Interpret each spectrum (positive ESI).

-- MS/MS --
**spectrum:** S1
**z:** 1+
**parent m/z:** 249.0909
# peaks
m=93.0699 i=3, m=133.1007 i=3, m=151.1976 i=3, m=171.1160 i=3
m=193.1014 i=3 [C15H13+ loss of C2O2], m=221.0959 i=38 [C16H13O+ loss of CO], m=231.0804 i=32 [C17H11O+ loss of H2O], m=232.0845 i=4
m=249.0909 i=100 [C17H13O2+ (precursor)]
ID: Likely formula C17H12O2 ([M+H]+, ion C17H13O2+). Observed at 3.3 min.

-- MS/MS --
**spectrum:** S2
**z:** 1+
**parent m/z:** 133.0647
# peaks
m=79.0546 i=8 [C6H7+ loss of C3H2O], m=89.0019 i=17, m=91.0543 i=14 [C7H7+ loss of C2H2O], m=91.8648 i=6
m=92.0665 i=6, m=99.0032 i=12, m=105.0701 i=81 [C8H9+ loss of CO], m=122.0192 i=25
m=123.0807 i=23, m=133.0648 i=100 [C9H9O+ (precursor)]
ID: Composition C9H9O+; not identified further. Observed at 5.3 min.

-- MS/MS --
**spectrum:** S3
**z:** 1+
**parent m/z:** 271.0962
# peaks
m=165.0693 i=5 [C13H9+], m=179.0851 i=10 [C14H11+ loss of C2H4O4], m=183.0805 i=8 [C13H11O+ loss of C3H4O3], m=197.0954 i=5 [C14H13O+ loss of C2H2O3]
m=207.0806 i=11 [C15H11O+ loss of CH2O2 + H2O], m=210.0674 i=9 [C14H10O2+•], m=211.0752 i=22 [C14H11O2+ loss of C2H4O2], m=225.0909 i=69 [C15H13O2+ loss of CH2O2]
m=226.0936 i=5, m=227.0579 i=4, m=245.0695 i=5, m=253.0856 i=7 [C16H13O3+ loss of H2O]
m=253.1588 i=3, m=271.0962 i=100 [C16H15O4+ (precursor)]
ID: Composition C16H15O4+; not identified further. Observed at 3.2 min.

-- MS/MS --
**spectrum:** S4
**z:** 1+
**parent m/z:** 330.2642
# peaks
m=57.0703 i=9 [C4H9+], m=60.0449 i=45 [C2H6NO+], m=71.0857 i=15 [C5H11+], m=81.0699 i=11 [C6H9+]
m=91.0541 i=7 [C7H7+], m=109.1007 i=7 [C8H13+], m=120.0807 i=13 [C8H10N+], m=123.1164 i=9 [C9H15+]
m=141.1272 i=13 [C9H17O+], m=147.1175 i=7 [C11H15+], m=150.0652 i=7, m=156.1020 i=6 [C8H14NO2+]
m=312.2544 i=16 [C18H34NO3+ loss of H2O], m=330.2643 i=100 [C18H36NO4+ (precursor)]
ID: Likely formula C18H35NO4 ([M+H]+, ion C18H36NO4+). Observed at 4.6 min.

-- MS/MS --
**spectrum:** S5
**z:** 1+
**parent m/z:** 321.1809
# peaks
m=55.0547 i=9 [C4H7+], m=83.0856 i=24 [C6H11+], m=108.0807 i=59 [C7H10N+], m=126.0913 i=45 [C7H12NO+]
m=136.0757 i=18 [C8H10NO+], m=150.0913 i=77 [C9H12NO+], m=168.1018 i=100 [C9H14NO2+], m=169.1050 i=5
m=178.0862 i=53 [C10H12NO2+], m=196.0967 i=23 [C10H14NO3+], m=233.1658 i=6 [C14H21N2O+ loss of C3H4O3], m=275.1753 i=32 [C16H23N2O2+ loss of CH2O2]
m=293.1866 i=6 [C16H25N2O3+ loss of CO], m=303.1706 i=25 [C17H23N2O3+ loss of H2O]
ID: Likely formula C17H24N2O4 ([M+H]+, ion C17H25N2O4+). Observed at 3.7 min.

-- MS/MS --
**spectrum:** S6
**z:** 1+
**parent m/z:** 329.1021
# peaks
m=81.0699 i=4, m=121.0651 i=4, m=206.7647 i=4, m=254.7663 i=4
m=269.0524 i=7, m=269.0808 i=100 [C16H13O4+ loss of C2H4O2], m=270.0837 i=10, m=283.0955 i=9
m=311.0916 i=29 [C18H15O5+ loss of H2O], m=311.1647 i=4, m=312.0956 i=7, m=319.1841 i=4
ID: Likely formula C18H16O6 ([M+H]+, ion C18H17O6+). Observed at 3.8 min.

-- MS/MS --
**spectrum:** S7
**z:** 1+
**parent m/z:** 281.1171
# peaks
m=105.0699 i=4 [C8H9+], m=107.0493 i=6 [C7H7O+], m=115.0865 i=4, m=133.0647 i=100 [C9H9O+]
m=149.0596 i=8 [C9H9O2+], m=239.0700 i=40 [C15H11O3+ loss of C3H6], m=245.0957 i=10 [C18H13O+ loss of 2 H2O], m=253.0874 i=4
m=263.1057 i=15 [C18H15O2+ loss of H2O], m=281.1172 i=21 [C18H17O3+ (precursor)]
ID: Composition C18H17O3+; not identified further. Class: Furanoid lignans. Observed at 4.2 min.

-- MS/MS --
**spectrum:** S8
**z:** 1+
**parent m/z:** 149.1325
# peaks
m=55.0546 i=5 [C4H7+ loss of C7H10], m=67.0546 i=11 [C5H7+ loss of C6H10], m=69.0702 i=11 [C5H9+ loss of C6H8], m=79.0544 i=17 [C6H7+ loss of C5H10]
m=81.0701 i=38 [C6H9+ loss of C5H8], m=91.0543 i=6 [C7H7+ loss of C4H10], m=93.0699 i=63 [C7H9+ loss of C4H8], m=95.0855 i=5 [C7H11+ loss of C4H6]
m=107.0855 i=53 [C8H11+ loss of C3H6], m=121.0284 i=5, m=121.0648 i=5, m=121.1012 i=33 [C9H13+ loss of C2H4]
m=122.0190 i=5, m=149.1325 i=100 [C11H17+ (precursor)]
ID: Composition C11H17+; not identified further. Observed at 4.5 min.

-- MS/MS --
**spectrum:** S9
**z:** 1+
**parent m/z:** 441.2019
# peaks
m=145.0282 i=21 [C9H5O2+], m=177.0547 i=100 [C10H9O3+], m=178.0586 i=4, m=265.1546 i=22 [C14H21N2O3+]
ID: C24H28N2O6, [M+H]+: Diferuloyl putrescine or an isomer (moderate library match). COc1cc(C=CC(=O)NCCCCNC(=O)C=Cc2ccc(O)c(OC)c2)ccc1O. Observed at 3.8 min.

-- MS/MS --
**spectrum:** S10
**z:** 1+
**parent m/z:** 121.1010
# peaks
m=55.0547 i=7 [C4H7+ loss of C5H6], m=67.0546 i=19 [C5H7+ loss of C4H6], m=79.0544 i=58 [C6H7+ loss of C3H6], m=91.0542 i=9 [C7H7+ loss of C2H6]
m=93.0699 i=100 [C7H9+ loss of C2H4], m=94.0732 i=5, m=95.0491 i=5, m=97.0076 i=9
m=105.0700 i=9 [C8H9+ loss of CH4], m=121.1011 i=75 [C9H13+ (precursor)]
ID: Composition C9H13+; not identified further. Possibly formed in the source. Observed at 3.7 min.

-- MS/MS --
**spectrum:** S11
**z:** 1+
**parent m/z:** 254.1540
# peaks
m=91.0541 i=4, m=91.8666 i=4, m=105.0700 i=100 [C8H9+], m=106.0735 i=4
m=122.0965 i=53 [C8H12N+], m=136.9951 i=3, m=163.8928 i=3, m=232.7396 i=4
m=254.1552 i=20 [C17H20NO+ (precursor)]
ID: Likely formula C17H19NO ([M+H]+, ion C17H20NO+). Observed at 5.0 min.

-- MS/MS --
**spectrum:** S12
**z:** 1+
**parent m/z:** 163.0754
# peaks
m=72.9375 i=12, m=93.0696 i=7 [C7H9+ loss of C3H2O2], m=103.0543 i=10 [C8H7+ loss of C2H4O2], m=105.0335 i=100 [C7H5O+ loss of C3H6O]
m=107.0491 i=15 [C7H7O+ loss of C3H4O], m=107.0856 i=12 [C8H11+ loss of C2O2], m=113.9637 i=40, m=121.1014 i=9
m=131.0493 i=21 [C9H7O+ loss of CH4O], m=131.9744 i=25, m=135.0805 i=7 [C9H11O+ loss of CO], m=139.9823 i=8
m=140.0300 i=8, m=163.0753 i=43 [C10H11O2+ (precursor)]
ID: Composition C10H11O2+; not identified further. Observed at 4.3 min.
Chance of each structure: Benzoylacetone, CC(=O)CC(=O)c1ccccc1 as [M+H]+, p=30%; Allyl benzoate, C=CCOC(=O)c1ccccc1 as [M+H]+, p=6%; 2-hydroxypropyl benzoate, CC(O)COC(=O)c1ccccc1 as [M+H-H2O]+, p=5%; 3-hydroxypropyl benzoate, O=C(OCCCO)c1ccccc1 as [M+H-H2O]+, p=3%; none of these, p=56%

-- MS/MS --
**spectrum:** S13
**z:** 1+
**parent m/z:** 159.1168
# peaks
m=55.9350 i=8, m=90.9768 i=13, m=91.0543 i=9 [C7H7+ loss of C5H8], m=102.0913 i=17
m=105.0701 i=9 [C8H9+ loss of C4H6], m=117.0700 i=29 [C9H9+ loss of C3H6], m=128.9509 i=7, m=131.0856 i=42 [C10H11+ loss of C2H4]
m=135.9458 i=5, m=144.0939 i=4, m=159.1169 i=100 [C12H15+ (precursor)]
ID: Composition C12H15+; not identified further. Observed at 4.5 min.

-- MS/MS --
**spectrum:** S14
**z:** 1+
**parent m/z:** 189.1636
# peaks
m=81.0701 i=16 [C6H9+], m=91.0543 i=12 [C7H7+ loss of C7H14], m=93.0701 i=10 [C7H9+ loss of C7H12], m=95.0855 i=19 [C7H11+ loss of C7H10]
m=105.0699 i=22 [C8H9+ loss of C6H12], m=107.0856 i=17 [C8H11+ loss of C6H10], m=109.1013 i=7 [C8H13+ loss of C6H8], m=119.0855 i=25 [C9H11+ loss of C5H10]
m=132.9291 i=4, m=133.1010 i=38 [C10H13+ loss of C4H8], m=147.1166 i=35 [C11H15+ loss of C3H6], m=161.0599 i=5
m=161.1326 i=12 [C12H17+ loss of C2H4], m=189.1636 i=100 [C14H21+ (precursor)]
ID: Composition C14H21+; not identified further. Observed at 3.9 min.

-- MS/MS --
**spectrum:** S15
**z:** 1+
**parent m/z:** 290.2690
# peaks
m=56.0500 i=7 [C3H6N+], m=57.0703 i=6 [C4H9+], m=58.0656 i=5 [C3H8N+], m=71.0860 i=3 [C5H11+]
m=74.0603 i=9 [C3H8NO+], m=88.0758 i=10 [C4H10NO+], m=103.9882 i=2, m=118.0860 i=5 [C5H12NO2+]
m=122.0812 i=8 [C4H12NO3+], m=131.0493 i=2, m=152.8045 i=2, m=242.2478 i=39 [C15H32NO+ loss of CH4O2]
m=243.2496 i=3, m=290.2688 i=100 [C16H36NO3+ (precursor)]
ID: Composition C16H36NO3+; not identified further. Observed at 5.1 min.

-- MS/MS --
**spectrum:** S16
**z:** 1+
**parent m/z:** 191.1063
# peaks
m=67.0546 i=11 [C5H7+], m=81.0699 i=10 [C6H9+], m=93.0701 i=11 [C7H9+ loss of C5H6O2], m=107.0855 i=24 [C8H11+ loss of C4H4O2]
m=121.1010 i=21 [C9H13+ loss of C3H2O2], m=131.0853 i=23 [C10H11+ loss of C2H4O2], m=133.1008 i=10 [C10H13+ loss of C2H2O2], m=135.0809 i=10 [C9H11O+ loss of C3H4O]
m=135.1167 i=25 [C10H15+ loss of C2O2], m=145.1013 i=42 [C11H13+ loss of CH2O2], m=163.0751 i=10 [C10H11O2+ loss of C2H4], m=163.1120 i=73 [C11H15O+ loss of CO]
m=173.0959 i=31 [C12H13O+ loss of H2O], m=191.1066 i=100 [C12H15O2+ (precursor)]
ID: Composition C12H15O2+; not identified further. Observed at 3.5 min.

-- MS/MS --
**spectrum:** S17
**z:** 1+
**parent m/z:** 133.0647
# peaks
m=72.9372 i=2, m=79.0545 i=2 [C6H7+ loss of C3H2O], m=89.0023 i=2, m=91.0543 i=9 [C7H7+ loss of C2H2O]
m=105.0699 i=50 [C8H9+ loss of CO], m=106.0730 i=2, m=122.0196 i=3, m=131.0855 i=2
m=133.0648 i=100 [C9H9O+ (precursor)]
ID: Composition C9H9O+; not identified further. Observed at 3.5 min.

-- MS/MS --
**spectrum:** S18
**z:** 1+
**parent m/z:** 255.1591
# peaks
m=57.0704 i=7 [C4H9+], m=95.0855 i=8 [C7H11+], m=109.1013 i=21 [C8H13+], m=125.0958 i=5 [C8H13O+]
m=137.0961 i=6 [C9H13O+], m=139.0753 i=10 [C8H11O2+], m=149.1329 i=10 [C11H17+], m=151.1480 i=11 [C11H19+]
m=167.1430 i=10 [C11H19O+ loss of C3H4O3], m=191.1426 i=6 [C13H19O+ loss of CH2O2 + H2O], m=193.1586 i=4 [C13H21O+ loss of CH2O3], m=195.1380 i=100 [C12H19O2+ loss of C2H4O2]
m=196.1412 i=8, m=255.1594 i=7 [C14H23O4+ (precursor)]
ID: Likely formula C14H22O4 ([M+H]+, ion C14H23O4+). Observed at 4.7 min.

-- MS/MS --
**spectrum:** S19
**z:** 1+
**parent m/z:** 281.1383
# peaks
m=57.0341 i=16 [C3H5O+], m=61.0289 i=18 [C2H5O2+], m=69.0339 i=47 [C4H5O+], m=73.0290 i=6 [C3H5O2+]
m=81.0337 i=9 [C5H5O+], m=83.0492 i=13 [C5H7O+], m=85.0285 i=16 [C4H5O2+], m=91.0391 i=12 [C3H7O3+]
m=99.0439 i=6 [C5H7O2+], m=107.0857 i=57 [C8H11+], m=129.0545 i=18 [C6H9O3+], m=135.0806 i=100 [C9H11O+]
m=147.0651 i=13 [C6H11O4+], m=237.1343 i=6
ID: Composition C15H21O5+; not identified further. Observed at 5.5 min.
Chance of each structure for C15H22O6 [M+H-H2O]+: Cc1ccc(C2OC(CO)C(O)C(C(O)CO)O2)cc1C, p=27%; Cc1ccc(C2OCC(O)C(C(O)C(O)CO)O2)cc1C, p=9%; Cc1ccc(C2OCC(O)C(C(O)C(O)CO)O2)c(C)c1, p=7%; none of these, p=57%

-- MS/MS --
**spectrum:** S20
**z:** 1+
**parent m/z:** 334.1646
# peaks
m=107.0489 i=29 [C7H7O+], m=133.0647 i=52 [C9H9O+], m=145.0646 i=8 [C10H9O+], m=179.0701 i=7 [C10H11O3+]
m=187.0754 i=31 [C12H11O2+], m=205.0856 i=11 [C12H13O3+], m=225.0913 i=12 [C15H13O2+], m=239.1074 i=8 [C16H15O2+ loss of C2H9NO3]
m=253.0856 i=18 [C16H13O3+ loss of C2H11NO2], m=263.1060 i=18 [C18H15O2+ loss of H9NO3], m=271.0968 i=23 [C16H15O4+ loss of C2H9NO], m=281.1172 i=100 [C18H17O3+ loss of 2 H2O + NH3]
m=282.1207 i=13, m=299.0912 i=14
ID: Likely formula C18H20O5 ([M+NH4]+, ion C18H24NO5+). Observed at 3.2 min.

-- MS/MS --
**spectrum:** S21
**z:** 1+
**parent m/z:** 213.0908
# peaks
m=91.0542 i=51 [C7H7+], m=95.0493 i=4, m=107.0491 i=7 [C7H7O+], m=119.0491 i=100 [C8H7O+ loss of C6H6O]
m=120.0570 i=3, m=167.0856 i=8 [C13H11+ loss of CH2O2], m=177.0703 i=5 [C14H9+ loss of 2 H2O], m=195.0802 i=9 [C14H11O+ loss of H2O]
m=213.0910 i=22 [C14H13O2+ (precursor)]
ID: Composition C14H13O2+; not identified further. Observed at 3.6 min.

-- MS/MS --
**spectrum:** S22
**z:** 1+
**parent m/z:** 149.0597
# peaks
m=79.0543 i=10 [C6H7+ loss of C3H2O2], m=91.0542 i=10 [C7H7+ loss of C2H2O2], m=93.0699 i=21 [C7H9+ loss of C2O2], m=103.0543 i=17 [C8H7+ loss of CH2O2]
m=107.0493 i=9 [C7H7O+ loss of C2H2O], m=107.0855 i=17, m=121.0282 i=8 [C7H5O2+ loss of C2H4], m=121.0649 i=18 [C8H9O+ loss of CO]
m=121.1011 i=10, m=122.0192 i=23, m=125.0182 i=8, m=131.0490 i=33 [C9H7O+ loss of H2O]
m=131.0857 i=8, m=149.0597 i=100 [C9H9O2+ (precursor)]
ID: Composition C9H9O2+; not identified further. Observed at 3.3 min.

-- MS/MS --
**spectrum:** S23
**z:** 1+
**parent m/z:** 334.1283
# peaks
m=133.0641 i=8 [C9H9O+], m=147.8700 i=5, m=184.2208 i=5, m=215.2218 i=5
m=225.0909 i=59 [C15H13O2+], m=226.0934 i=7, m=253.0860 i=65 [C16H13O3+ loss of CH7NO3], m=254.0894 i=7
m=257.0808 i=20 [C15H13O4+ loss of C2H7NO2], m=271.0966 i=100 [C16H15O4+ loss of CH5NO2], m=272.0992 i=10, m=281.0811 i=5 [C17H13O4+ loss of 2 H2O + NH3]
m=299.0912 i=83 [C17H15O5+ loss of H2O + NH3], m=300.0955 i=8
ID: Composition C17H20NO6+; not identified further. Observed at 3.2 min.

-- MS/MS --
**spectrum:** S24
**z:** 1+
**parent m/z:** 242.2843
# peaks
m=57.0704 i=24 [C4H9+], m=71.0859 i=23 [C5H11+], m=81.0612 i=5, m=130.1594 i=8 [C8H20N+]
m=242.2844 i=100 [C16H36N+ (precursor)]
ID: Composition C16H36N+; not identified further. Observed at 5.4 min.

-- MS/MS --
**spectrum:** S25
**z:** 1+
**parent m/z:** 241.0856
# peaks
m=91.0543 i=5 [C7H7+], m=107.0493 i=6 [C7H7O+], m=119.0491 i=37 [C8H7O+], m=120.0529 i=3
m=147.0440 i=100 [C9H7O2+ loss of C6H6O], m=148.0478 i=4, m=167.0856 i=6 [C13H11+ loss of C2H2O3], m=185.0491 i=8
m=195.0804 i=17 [C14H11O+ loss of CH2O2], m=199.0755 i=83 [C13H11O2+ loss of C2H2O], m=200.0796 i=9, m=213.0910 i=39 [C14H13O2+ loss of CO]
m=223.0763 i=4 [C15H11O2+ loss of H2O], m=241.0867 i=97 [C15H13O3+ (precursor)]
ID: Likely formula C15H12O3 ([M+H]+, ion C15H13O3+). Observed at 3.6 min.
Chance of each structure for C15H12O3 [M+H]+: 2,3-bis(4-hydroxyphenyl)prop-2-enal, O=CC(=Cc1ccc(O)cc1)c1ccc(O)cc1, p=6%; 3,3-bis(4-hydroxyphenyl)prop-2-enal, O=CC=C(c1ccc(O)cc1)c1ccc(O)cc1, p=3%; 3-(4-hydroxyphenyl)-1H-isochromen-7-ol, Oc1ccc(C2=Cc3ccc(O)cc3CO2)cc1, p=3%; none of these, p=88%

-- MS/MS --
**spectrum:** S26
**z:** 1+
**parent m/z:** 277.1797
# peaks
m=67.0546 i=6 [C5H7+], m=79.0545 i=4 [C6H7+], m=81.0701 i=15 [C6H9+], m=95.0856 i=5 [C7H11+]
m=107.0856 i=5 [C8H11+], m=109.0648 i=6 [C7H9O+], m=111.0441 i=13 [C6H7O2+], m=121.1012 i=4 [C9H13+]
m=135.1169 i=6 [C10H15+], m=137.0598 i=100 [C8H9O2+], m=147.1169 i=6 [C11H15+], m=161.0965 i=4 [C11H13O+]
m=231.1740 i=4 [C16H23O+ loss of CH2O2], m=277.1797 i=6 [C17H25O3+ (precursor)]
ID: Composition C17H25O3+; not identified further. Observed at 5.7 min.

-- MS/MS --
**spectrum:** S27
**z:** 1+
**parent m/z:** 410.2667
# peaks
m=69.0704 i=4 [C5H9+], m=84.0809 i=13 [C5H10N+], m=91.8689 i=4, m=95.0857 i=4 [C7H11+]
m=97.1011 i=4 [C7H13+], m=98.9841 i=4, m=115.9191 i=3, m=155.0107 i=8 [C3H8O5P+]
m=237.8492 i=3, m=238.2532 i=100 [C16H32N+], m=239.2563 i=14, m=256.2634 i=46 [C16H34NO+]
m=392.2556 i=16 [C19H39NO5P+ loss of H2O], m=410.2689 i=17 [C19H41NO6P+ (precursor)]
ID: Lipid LPE O-14:1 (C19H40NO6P, [M+H]+); chains and positions are not fixed. Observed at 5.7 min.

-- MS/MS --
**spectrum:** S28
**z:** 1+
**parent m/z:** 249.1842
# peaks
m=81.0701 i=22 [C6H9+], m=93.0699 i=10 [C7H9+], m=95.0855 i=10 [C7H11+], m=111.0443 i=18 [C6H7O2+]
m=119.0858 i=9 [C9H11+], m=121.1011 i=13 [C9H13+], m=133.1015 i=10 [C10H13+], m=137.0598 i=100 [C8H9O2+]
m=147.1173 i=21 [C11H15+], m=161.0959 i=20 [C11H13O+ loss of C5H12O], m=175.1118 i=13 [C12H15O+ loss of C4H10O], m=203.1791 i=22 [C15H23+ loss of CH2O2]
m=231.1728 i=15, m=249.1847 i=33 [C16H25O2+ (precursor)]
ID: Composition C16H25O2+; not identified further. Observed at 5.8 min.

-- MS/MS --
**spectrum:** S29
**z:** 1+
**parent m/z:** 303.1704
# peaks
m=55.0547 i=11 [C4H7+], m=71.0972 i=5, m=83.0856 i=27 [C6H11+], m=95.0856 i=9 [C7H11+]
m=100.8697 i=5, m=108.0807 i=30 [C7H10N+], m=126.0913 i=42 [C7H12NO+], m=136.0759 i=27 [C8H10NO+]
m=150.0914 i=100 [C9H12NO+], m=178.0864 i=49 [C10H12NO2+], m=223.0368 i=7, m=261.1584 i=6
m=275.1747 i=23 [C16H23N2O2+ loss of CO], m=286.0792 i=6
ID: Composition C17H23N2O3+; not identified further. Observed at 3.7 min.

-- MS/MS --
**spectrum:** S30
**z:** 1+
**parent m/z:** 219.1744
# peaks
m=67.0545 i=3 [C5H7+], m=93.0697 i=3 [C7H9+], m=117.0699 i=8 [C9H9+], m=119.0858 i=4 [C9H11+]
m=131.0857 i=27 [C10H11+ loss of C5H12O], m=132.0887 i=3, m=133.1014 i=3 [C10H13+ loss of C5H10O], m=145.1014 i=4 [C11H13+ loss of C4H10O]
m=159.1167 i=17 [C12H15+ loss of C3H8O], m=173.0983 i=3, m=173.1333 i=4 [C13H17+ loss of C2H6O], m=203.1430 i=15 [C14H19O+ loss of CH4]
m=216.2287 i=3, m=219.1746 i=100 [C15H23O+ (precursor)]
ID: Composition C15H23O+; not identified further. Observed at 5.9 min.

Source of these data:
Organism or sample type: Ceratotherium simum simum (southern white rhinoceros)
Instrument: Q Exactive
Extract: methanol-water (1:1)
Method: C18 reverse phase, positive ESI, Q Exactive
Material: feces
Sex: male
Health: healthy
Data set: SD Zoo - Rhino fecal samples 2019
Accession: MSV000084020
